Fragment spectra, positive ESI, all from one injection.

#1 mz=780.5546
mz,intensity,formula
125.001,5,
146.981,12,
184.073,100,C5H15NO4P+
185.078,11,
390.306,4,
392.284,4,
599.497,6,
780.553,7,precursor
ID: [M+H]+ of PC 36:5, C44H78NO8P. Retention time: 12.8 min.

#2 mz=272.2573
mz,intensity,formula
95.086,13,C7H11+ (loss of C9H23NO2)
100.076,100,C5H10NO+ (loss of C11H24O)
101.077,29,
115.962,12,
147.089,11,
149.021,11,
152.058,12,
158.963,11,
201.936,14,
206.977,11,
226.140,11,
234.834,11,
254.246,40,C16H32NO+ (loss of H2O)
272.258,73,precursor
ID: The ion is C16H34NO2+. Retention time: 7.4 min.

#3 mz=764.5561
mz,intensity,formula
103.054,5,C8H7+
177.136,5,
184.072,25,C5H15NO4P+
185.074,7,
225.170,6,
309.284,6,
353.207,6,C16H34O6P+
407.718,5,
430.851,6,
508.971,5,
647.665,5,
664.728,5,
675.865,6,
764.553,100,precursor
ID: Level 3: PC O-36:6 | C44H78NO7P | [M+H]+. Only the total of carbons and double bonds is known. Retention time: 11.2 min.

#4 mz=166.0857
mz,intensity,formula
81.082,7,
91.051,9,
92.057,7,
93.017,10,
96.085,8,
101.975,8,
102.047,9,
103.054,100,C8H7+ (loss of CH5NO2)
103.982,9,
107.049,13,C7H7O+ (loss of C2H5NO)
118.065,13,C8H8N+ (loss of CH4O2)
120.080,92,C8H10N+ (loss of CH2O2)
124.086,10,
160.904,9,
ID: Ion C9H12NO2+, likely [M+H]+ of C9H11NO2; structure open. Retention time: 0.6 min.
Chance of each structure for C9H11NO2 [M+H]+: Phenylalanine, NC(Cc1ccccc1)C(=O)O, p=28%; something else, p=72%

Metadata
Organism or sample type: Homo sapiens
Acquired on: maXis
Study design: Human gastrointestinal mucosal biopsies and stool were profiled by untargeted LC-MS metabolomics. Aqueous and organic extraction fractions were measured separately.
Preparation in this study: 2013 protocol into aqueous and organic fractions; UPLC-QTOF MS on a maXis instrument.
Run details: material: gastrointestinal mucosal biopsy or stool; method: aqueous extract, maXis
Dataset: Human dataset
